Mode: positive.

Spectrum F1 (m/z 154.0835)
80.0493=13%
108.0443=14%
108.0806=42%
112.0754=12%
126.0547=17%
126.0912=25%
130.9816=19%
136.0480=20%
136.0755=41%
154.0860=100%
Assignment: Ion formula C8H12NO2+; adduct and structure open. Estimated probability 0.92. Retention time: 31 s.
Assigned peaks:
154.0860 = C8H12NO2+ precursor
136.0755 = C8H10NO+
126.0912 = C7H12NO+
126.0547 = C6H8NO2+
112.0754 = C6H10NO+
108.0806 = C7H10N+
108.0443 = C6H6NO+
80.0493 = C5H6N+

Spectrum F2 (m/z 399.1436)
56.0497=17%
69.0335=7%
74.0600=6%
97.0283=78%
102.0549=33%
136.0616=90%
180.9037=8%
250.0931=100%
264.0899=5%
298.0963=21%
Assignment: Putatively S-adenosyl-L-methionine (C15H23N6O5S, [M]+): C[S+](CCC(N)C(=O)O)CC1OC(n2cnc3c(N)ncnc32)C(O)C1O. Retention time: 21 s.
Assigned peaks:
298.0963 = C11H16N5O3S+
264.0899 = C10H18NO5S+
250.0931 = C10H12N5O3+ (*CC1OC(n2cnc3c(N)ncnc32)C(O)C1O)
136.0616 = C5H6N5+ protonated adenine
102.0549 = C4H8NO2+ (*CCC(N)C(=O)O)
97.0283 = C5H5O2+
74.0600 = C3H8NO+
69.0335 = C4H5O+
56.0497 = C3H6N+

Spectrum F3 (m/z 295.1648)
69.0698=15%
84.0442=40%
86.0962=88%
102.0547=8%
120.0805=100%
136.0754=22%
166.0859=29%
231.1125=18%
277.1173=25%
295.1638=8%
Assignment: C15H23N2O4+; most likely C15H22N2O4 as [M+H]+. No structure assigned. Estimated probability 0.94. Retention time: 74 s.
Assigned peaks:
295.1638 = C15H23N2O4+ precursor
231.1125 = C13H15N2O2+
166.0859 = C9H12NO2+
136.0754 = C8H10NO+
120.0805 = C8H10N+
102.0547 = C4H8NO2+
86.0962 = C5H12N+
84.0442 = C4H6NO+
69.0698 = C5H9+

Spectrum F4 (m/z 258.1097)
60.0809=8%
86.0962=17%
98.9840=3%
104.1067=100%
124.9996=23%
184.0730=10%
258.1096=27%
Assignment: No annotation. Retention time: 16 s.

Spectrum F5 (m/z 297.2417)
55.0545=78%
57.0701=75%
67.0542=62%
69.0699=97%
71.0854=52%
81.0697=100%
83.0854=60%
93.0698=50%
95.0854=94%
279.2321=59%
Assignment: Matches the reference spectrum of FA 18:2;O: C18H32O3, ion [M+H]+. Retention time: 7 s.
Assigned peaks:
279.2321 = C18H31O2+
95.0854 = C7H11+
93.0698 = C7H9+
83.0854 = C6H11+
81.0697 = C6H9+
71.0854 = C5H11+
69.0699 = C5H9+
67.0542 = C5H7+
57.0701 = C4H9+
55.0545 = C4H7+

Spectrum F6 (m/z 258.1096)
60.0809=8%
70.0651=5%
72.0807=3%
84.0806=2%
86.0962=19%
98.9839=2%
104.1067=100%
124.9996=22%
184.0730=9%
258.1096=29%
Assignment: Not annotated. Retention time: 65 s.

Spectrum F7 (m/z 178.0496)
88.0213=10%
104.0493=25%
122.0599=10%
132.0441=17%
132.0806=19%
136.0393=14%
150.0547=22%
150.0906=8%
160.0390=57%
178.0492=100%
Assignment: Ion formula C9H8NO3+; adduct and structure open. Estimated probability 0.99. Retention time: 5 s.
Assigned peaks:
178.0492 = C9H8NO3+ precursor
160.0390 = C9H6NO2+
150.0547 = C8H8NO2+
136.0393 = C7H6NO2+
132.0441 = C8H6NO+
122.0599 = C7H8NO+
104.0493 = C7H6N+

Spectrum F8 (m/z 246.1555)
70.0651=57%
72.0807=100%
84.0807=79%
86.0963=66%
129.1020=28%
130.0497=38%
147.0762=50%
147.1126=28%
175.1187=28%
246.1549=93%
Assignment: C9H20N5O3+; most likely C9H19N5O3 as [M+H]+. No structure assigned. Estimated probability 0.96. Retention time: 20 s.
Chance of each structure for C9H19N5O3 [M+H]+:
15% alanylarginine, CC(N)C(=O)NC(CCCN=C(N)N)C(=O)O
8% Arginylalanine, CC(NC(=O)C(N)CCCNC(=N)N)C(=O)O
77% none of these
Assigned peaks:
246.1549 = C9H20N5O3+ precursor
175.1187 = C6H15N4O2+
147.1126 = C6H15N2O2+
147.0762 = C5H11N2O3+
130.0497 = C5H8NO3+
129.1020 = C6H13N2O+
86.0963 = C5H12N+
84.0807 = C5H10N+
72.0807 = C4H10N+
70.0651 = C4H8N+

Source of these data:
Organism: Mus musculus
MS platform: Q Exactive
Health: Chagas disease (infected)
Time: 89 days
Stomach position: left
Method: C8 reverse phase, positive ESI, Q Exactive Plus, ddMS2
Material: stomach tissue
Title: Mice GIMap Stomach Positive
